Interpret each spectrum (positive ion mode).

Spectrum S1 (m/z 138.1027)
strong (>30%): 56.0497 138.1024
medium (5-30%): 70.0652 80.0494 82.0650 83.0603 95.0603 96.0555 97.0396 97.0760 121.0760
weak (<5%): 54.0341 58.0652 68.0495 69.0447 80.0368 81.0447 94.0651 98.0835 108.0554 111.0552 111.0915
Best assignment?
Composition C7H12N3+; not identified further. tR 9.3 min.
Annotated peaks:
54.0341: C3H4N+ loss of C4H8N2
56.0497: C3H6N+ loss of C4H6N2
58.0652: C3H8N+ loss of C4H4N2
68.0495: C4H6N+ loss of C3H6N2
69.0447: C3H5N2+ loss of C4H7N
70.0652: C4H8N+ loss of C3H4N2
80.0494: C5H6N+ loss of C2H6N2
81.0447: C4H5N2+ loss of C3H7N
82.0650: C5H8N+ loss of C2H4N2
83.0603: C4H7N2+ loss of C3H5N
94.0651: C6H8N+ loss of CH4N2
95.0603: C5H7N2+ loss of C2H5N
96.0555: C4H6N3+ loss of C3H6
97.0760: C5H9N2+ loss of C2H3N
108.0554: C5H6N3+ loss of C2H6
111.0915: C6H11N2+ loss of HCN
121.0760: C7H9N2+ loss of NH3
138.1024: C7H12N3+ precursor

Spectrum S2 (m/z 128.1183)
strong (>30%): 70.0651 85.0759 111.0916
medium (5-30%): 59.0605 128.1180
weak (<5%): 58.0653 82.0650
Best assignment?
Composition C6H14N3+; not identified further. tR 9.3 min.
Annotated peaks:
59.0605: C2H7N2+ loss of C4H7N
70.0651: C4H8N+ loss of C2H6N2
85.0759: C4H9N2+ loss of C2H5N
111.0916: C6H11N2+ loss of NH3
128.1180: C6H14N3+ precursor
Structure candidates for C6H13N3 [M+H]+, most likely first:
10% 2-(2-methyl-4,5-dihydroimidazol-1-yl)ethanamine, CC1=NCCN1CCN
90% not listed

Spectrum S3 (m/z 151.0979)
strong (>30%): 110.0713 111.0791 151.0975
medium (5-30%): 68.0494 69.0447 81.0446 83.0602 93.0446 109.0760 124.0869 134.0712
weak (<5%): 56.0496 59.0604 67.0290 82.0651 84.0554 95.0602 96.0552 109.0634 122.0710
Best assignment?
Composition C7H11N4+; not identified further. tR 9.3 min.
Annotated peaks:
68.0494: C4H6N+ loss of C3H5N3
69.0447: C3H5N2+ loss of C4H6N2
81.0446: C4H5N2+ loss of C3H6N2
82.0651: C5H8N+ loss of C2H3N3
83.0602: C4H7N2+ loss of C3H4N2
93.0446: C5H5N2+ loss of C2H6N2
109.0760: C6H9N2+ loss of CH2N2
110.0713: C5H8N3+ loss of C2H3N
122.0710: C6H8N3+ loss of CH3N
124.0869: C6H10N3+ loss of HCN
134.0712: C7H8N3+ loss of NH3
151.0975: C7H11N4+ precursor

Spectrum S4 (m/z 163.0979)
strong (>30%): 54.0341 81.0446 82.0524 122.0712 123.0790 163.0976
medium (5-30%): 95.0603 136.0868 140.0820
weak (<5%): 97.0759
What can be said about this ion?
Composition C8H11N4+; not identified further. tR 9.3 min.
Annotated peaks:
54.0341: C3H4N+
81.0446: C4H5N2+ loss of C4H6N2
95.0603: C5H7N2+ loss of C3H4N2
97.0759: C5H9N2+ loss of C3H2N2
122.0712: C6H8N3+ loss of C2H3N
123.0790: C6H9N3+•
136.0868: C7H10N3+ loss of HCN
163.0976: C8H11N4+ precursor

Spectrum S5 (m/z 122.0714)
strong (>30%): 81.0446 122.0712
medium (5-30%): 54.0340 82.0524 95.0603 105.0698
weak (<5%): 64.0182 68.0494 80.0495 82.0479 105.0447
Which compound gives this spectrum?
Composition C6H8N3+; not identified further. tR 9.3 min.
Annotated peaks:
54.0340: C3H4N+ loss of C3H4N2
68.0494: C4H6N+ loss of C2H2N2
81.0446: C4H5N2+ loss of C2H3N
95.0603: C5H7N2+ loss of HCN
105.0447: C6H5N2+ loss of NH3
122.0712: C6H8N3+ precursor

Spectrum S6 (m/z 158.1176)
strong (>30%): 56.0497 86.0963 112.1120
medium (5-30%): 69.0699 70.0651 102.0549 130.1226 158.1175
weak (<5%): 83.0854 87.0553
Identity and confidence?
C8H16NO2+; most likely C8H15NO2 as [M+H]+. No structure assigned. Class: Carboxylic acids and derivatives. tR 9.4 min.
Annotated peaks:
56.0497: C3H6N+
69.0699: C5H9+ loss of C3H7NO2
70.0651: C4H8N+ loss of C4H8O2
86.0963: C5H12N+ loss of C3H4O2
102.0549: C4H8NO2+ loss of C4H8
112.1120: C7H14N+ loss of CH2O2
130.1226: C7H16NO+ loss of CO
158.1175: C8H16NO2+ precursor
Structure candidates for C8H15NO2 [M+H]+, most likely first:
13% 2-(ethenylamino)-4-methylpentanoic acid, C=CNC(CC(C)C)C(=O)O
4% 2-methyl-4-(2-methylpropyl)-1,3-oxazolidin-5-one, CC(C)CC1NC(C)OC1=O
83% not listed

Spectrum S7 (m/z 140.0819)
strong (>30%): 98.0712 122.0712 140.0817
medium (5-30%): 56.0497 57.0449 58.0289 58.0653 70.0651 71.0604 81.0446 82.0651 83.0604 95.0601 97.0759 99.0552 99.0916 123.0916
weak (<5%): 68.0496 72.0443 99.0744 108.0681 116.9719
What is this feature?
C6H10N3O+; most likely C6H9N3O as [M+H]+. No structure assigned. Class: Organonitrogen compounds. tR 9.4 min.
Annotated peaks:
56.0497: C3H6N+ loss of C3H4N2O
57.0449: C2H5N2+ loss of C4H5NO
58.0289: C2H4NO+ loss of C4H6N2
58.0653: C3H8N+ loss of C3H2N2O
70.0651: C4H8N+ loss of C2H2N2O
71.0604: C3H7N2+ loss of C3H3NO
72.0443: C3H6NO+ loss of C3H4N2
81.0446: C4H5N2+ loss of C2H5NO
82.0651: C5H8N+ loss of CH2N2O
83.0604: C4H7N2+ loss of C2H3NO
95.0601: C5H7N2+ loss of CH3NO
97.0759: C5H9N2+ loss of HNCO
98.0712: C4H8N3+ loss of C2H2O
99.0552: C4H7N2O+ loss of C2H3N
122.0712: C6H8N3+ loss of H2O
140.0817: C6H10N3O+ precursor

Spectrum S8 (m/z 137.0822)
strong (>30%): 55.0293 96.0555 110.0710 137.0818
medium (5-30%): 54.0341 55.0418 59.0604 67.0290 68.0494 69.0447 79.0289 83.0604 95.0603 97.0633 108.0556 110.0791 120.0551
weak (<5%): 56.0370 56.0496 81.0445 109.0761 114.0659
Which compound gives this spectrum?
Composition C6H9N4+; not identified further. tR 9.4 min.
Annotated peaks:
54.0341: C3H4N+ loss of C3H5N3
55.0293: C2H3N2+ loss of C4H6N2
59.0604: C2H7N2+ loss of C4H2N2
67.0290: C3H3N2+ loss of C3H6N2
68.0494: C4H6N+ loss of C2H3N3
69.0447: C3H5N2+ loss of C3H4N2
79.0289: C4H3N2+ loss of C2H6N2
81.0445: C4H5N2+ loss of C2H4N2
83.0604: C4H7N2+ loss of C2H2N2
95.0603: C5H7N2+ loss of CH2N2
96.0555: C4H6N3+ loss of C2H3N
108.0556: C5H6N3+ loss of CH3N
110.0710: C5H8N3+ loss of HCN
120.0551: C6H6N3+ loss of NH3
137.0818: C6H9N4+ precursor

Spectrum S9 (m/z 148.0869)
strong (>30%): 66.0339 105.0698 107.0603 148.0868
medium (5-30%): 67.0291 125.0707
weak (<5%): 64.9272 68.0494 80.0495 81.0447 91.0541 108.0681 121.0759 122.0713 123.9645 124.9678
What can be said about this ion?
Composition C8H10N3+; not identified further. tR 9.4 min.
Annotated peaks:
66.0339: C4H4N+ loss of C4H6N2
67.0291: C3H3N2+ loss of C5H7N
80.0495: C5H6N+ loss of C3H4N2
107.0603: C6H7N2+ loss of C2H3N
121.0759: C7H9N2+ loss of HCN
148.0868: C8H10N3+ precursor

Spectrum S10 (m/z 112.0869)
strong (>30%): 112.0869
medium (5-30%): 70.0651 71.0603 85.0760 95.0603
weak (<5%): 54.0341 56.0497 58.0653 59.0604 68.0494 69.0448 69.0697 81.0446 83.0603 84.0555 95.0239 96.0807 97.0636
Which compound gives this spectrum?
Composition C5H10N3+; not identified further. tR 9.4 min.
Annotated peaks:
54.0341: C3H4N+ loss of C2H6N2
56.0497: C3H6N+ loss of C2H4N2
58.0653: C3H8N+ loss of C2H2N2
59.0604: C2H7N2+ loss of C3H3N
68.0494: C4H6N+ loss of CH4N2
69.0448: C3H5N2+ loss of C2H5N
70.0651: C4H8N+ loss of CH2N2
71.0603: C3H7N2+ loss of C2H3N
81.0446: C4H5N2+ loss of CH5N
83.0603: C4H7N2+ loss of CH3N
84.0555: C3H6N3+ loss of C2H4
85.0760: C4H9N2+ loss of HCN
95.0603: C5H7N2+ loss of NH3
112.0869: C5H10N3+ precursor

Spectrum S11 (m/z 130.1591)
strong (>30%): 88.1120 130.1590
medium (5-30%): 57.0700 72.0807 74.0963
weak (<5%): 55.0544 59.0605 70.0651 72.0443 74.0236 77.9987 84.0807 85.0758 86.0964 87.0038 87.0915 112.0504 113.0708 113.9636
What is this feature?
Composition C8H20N+; not identified further. Class: Organonitrogen compounds. tR 9.4 min.
Annotated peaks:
57.0700: C4H9+ loss of C4H11N
72.0807: C4H10N+ loss of C4H10
74.0963: C4H12N+ loss of C4H8
86.0964: C5H12N+ loss of C3H8
88.1120: C5H14N+ loss of C3H6
130.1590: C8H20N+ precursor

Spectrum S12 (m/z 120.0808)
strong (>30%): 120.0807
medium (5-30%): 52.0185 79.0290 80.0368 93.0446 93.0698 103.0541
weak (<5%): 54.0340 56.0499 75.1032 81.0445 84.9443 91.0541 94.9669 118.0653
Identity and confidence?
Composition C8H10N+; not identified further. tR 9.4 min.
Annotated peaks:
52.0185: C3H2N+ loss of C5H8
54.0340: C3H4N+ loss of C5H6
91.0541: C7H7+ loss of CH3N
93.0698: C7H9+ loss of HCN
103.0541: C8H7+ loss of NH3
120.0807: C8H10N+ precursor

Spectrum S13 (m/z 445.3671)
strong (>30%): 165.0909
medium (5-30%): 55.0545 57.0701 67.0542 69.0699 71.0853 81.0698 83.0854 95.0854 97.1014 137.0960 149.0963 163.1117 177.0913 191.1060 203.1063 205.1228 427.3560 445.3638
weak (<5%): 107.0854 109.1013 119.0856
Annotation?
Composition C29H49O3+; not identified further. Class: Prenol lipids. tR 9.4 min.
Annotated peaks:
55.0545: C4H7+
57.0701: C4H9+
67.0542: C5H7+
69.0699: C5H9+
71.0853: C5H11+
81.0698: C6H9+
83.0854: C6H11+
95.0854: C7H11+
97.1014: C7H13+
107.0854: C8H11+
137.0960: C9H13O+
149.0963: C10H13O+
163.1117: C11H15O+
165.0909: C10H13O2+
177.0913: C11H13O2+
191.1060: C12H15O2+
203.1063: C13H15O2+
205.1228: C13H17O2+
427.3560: C29H47O2+ loss of H2O
445.3638: C29H49O3+ precursor

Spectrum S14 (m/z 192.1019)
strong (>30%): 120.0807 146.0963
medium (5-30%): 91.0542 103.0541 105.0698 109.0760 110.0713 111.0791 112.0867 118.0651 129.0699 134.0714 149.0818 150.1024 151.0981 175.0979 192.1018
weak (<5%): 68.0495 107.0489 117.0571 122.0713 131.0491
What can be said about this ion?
Composition C11H14NO2+; not identified further. tR 9.4 min.
Annotated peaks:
68.0495: C4H6N+
91.0542: C7H7+
103.0541: C8H7+ loss of C3H7NO2
105.0698: C8H9+ loss of C3H5NO2
107.0489: C7H7O+ loss of C4H7NO
118.0651: C8H8N+ loss of C3H6O2
120.0807: C8H10N+ loss of C3H4O2
129.0699: C10H9+ loss of CH5NO2
146.0963: C10H12N+ loss of CH2O2
151.0981: C9H13NO+•
192.1018: C11H14NO2+ precursor

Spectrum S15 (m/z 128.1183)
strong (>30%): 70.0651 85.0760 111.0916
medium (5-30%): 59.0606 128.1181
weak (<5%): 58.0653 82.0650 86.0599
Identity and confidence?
Composition C6H14N3+; not identified further. tR 9.4 min.
Annotated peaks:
59.0606: C2H7N2+ loss of C4H7N
70.0651: C4H8N+ loss of C2H6N2
85.0760: C4H9N2+ loss of C2H5N
111.0916: C6H11N2+ loss of NH3
128.1181: C6H14N3+ precursor
Structure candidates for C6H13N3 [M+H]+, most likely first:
10% 2-(2-methyl-4,5-dihydroimidazol-1-yl)ethanamine, CC1=NCCN1CCN
90% not listed

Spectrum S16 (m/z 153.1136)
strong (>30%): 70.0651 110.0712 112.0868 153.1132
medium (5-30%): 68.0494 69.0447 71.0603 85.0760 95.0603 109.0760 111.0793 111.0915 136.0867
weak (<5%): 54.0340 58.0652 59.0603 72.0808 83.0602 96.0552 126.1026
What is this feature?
Composition C7H13N4+; not identified further. tR 9.4 min.
Annotated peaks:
59.0603: C2H7N2+ loss of C5H6N2
68.0494: C4H6N+ loss of C3H7N3
69.0447: C3H5N2+ loss of C4H8N2
70.0651: C4H8N+ loss of C3H5N3
71.0603: C3H7N2+ loss of C4H6N2
85.0760: C4H9N2+ loss of C3H4N2
95.0603: C5H7N2+ loss of C2H6N2
109.0760: C6H9N2+ loss of CH4N2
110.0712: C5H8N3+ loss of C2H5N
111.0915: C6H11N2+ loss of CH2N2
112.0868: C5H10N3+ loss of C2H3N
136.0867: C7H10N3+ loss of NH3
153.1132: C7H13N4+ precursor

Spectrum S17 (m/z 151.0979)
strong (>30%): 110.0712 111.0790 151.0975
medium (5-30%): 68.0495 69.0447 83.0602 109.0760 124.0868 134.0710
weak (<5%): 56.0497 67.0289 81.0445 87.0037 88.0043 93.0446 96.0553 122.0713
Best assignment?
Composition C7H11N4+; not identified further. tR 9.4 min.
Annotated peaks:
68.0495: C4H6N+ loss of C3H5N3
69.0447: C3H5N2+ loss of C4H6N2
81.0445: C4H5N2+ loss of C3H6N2
83.0602: C4H7N2+ loss of C3H4N2
109.0760: C6H9N2+ loss of CH2N2
110.0712: C5H8N3+ loss of C2H3N
124.0868: C6H10N3+ loss of HCN
134.0710: C7H8N3+ loss of NH3
151.0975: C7H11N4+ precursor

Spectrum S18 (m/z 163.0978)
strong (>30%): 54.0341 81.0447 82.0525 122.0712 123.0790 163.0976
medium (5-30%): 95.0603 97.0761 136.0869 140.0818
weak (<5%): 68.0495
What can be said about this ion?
Composition C8H11N4+; not identified further. tR 9.4 min.
Annotated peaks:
54.0341: C3H4N+
81.0447: C4H5N2+ loss of C4H6N2
95.0603: C5H7N2+ loss of C3H4N2
97.0761: C5H9N2+ loss of C3H2N2
122.0712: C6H8N3+ loss of C2H3N
123.0790: C6H9N3+•
136.0869: C7H10N3+ loss of HCN
163.0976: C8H11N4+ precursor

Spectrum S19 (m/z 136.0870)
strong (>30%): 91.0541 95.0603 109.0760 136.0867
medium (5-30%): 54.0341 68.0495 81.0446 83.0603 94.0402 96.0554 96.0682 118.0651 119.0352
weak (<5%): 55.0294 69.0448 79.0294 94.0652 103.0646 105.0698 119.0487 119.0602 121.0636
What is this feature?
Composition C7H10N3+; not identified further. tR 9.4 min.
Annotated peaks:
54.0341: C3H4N+ loss of C4H6N2
55.0294: C2H3N2+ loss of C5H7N
68.0495: C4H6N+ loss of C3H4N2
69.0448: C3H5N2+ loss of C4H5N
79.0294: C4H3N2+ loss of C3H7N
81.0446: C4H5N2+ loss of C3H5N
83.0603: C4H7N2+ loss of C3H3N
94.0402: C4H4N3+ loss of C3H6
94.0652: C6H8N+ loss of CH2N2
95.0603: C5H7N2+ loss of C2H3N
96.0554: C4H6N3+ loss of C3H4
109.0760: C6H9N2+ loss of HCN
119.0602: C7H7N2+ loss of NH3
136.0867: C7H10N3+ precursor

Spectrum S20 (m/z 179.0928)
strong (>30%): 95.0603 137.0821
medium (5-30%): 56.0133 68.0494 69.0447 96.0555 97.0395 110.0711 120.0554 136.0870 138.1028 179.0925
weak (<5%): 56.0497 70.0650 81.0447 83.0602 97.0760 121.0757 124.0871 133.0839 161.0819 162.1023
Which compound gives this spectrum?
Ion formula probably C8H11N4O+. tR 9.4 min.
Annotated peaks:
56.0133: C2H2NO+
68.0494: C4H6N+
69.0447: C3H5N2+
95.0603: C5H7N2+ loss of C3H4N2O
96.0555: C4H6N3+ loss of C4H5NO
97.0395: C4H5N2O+ loss of C4H6N2
97.0760: C5H9N2+ loss of C3H2N2O
110.0711: C5H8N3+ loss of C3H3NO
120.0554: C6H6N3+ loss of C2H5NO
136.0870: C7H10N3+ loss of HNCO
137.0821: C6H9N4+ loss of C2H2O
179.0925: C8H11N4O+ precursor

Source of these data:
Organism: Mus musculus
Mass spectrometer: Q Exactive
Project: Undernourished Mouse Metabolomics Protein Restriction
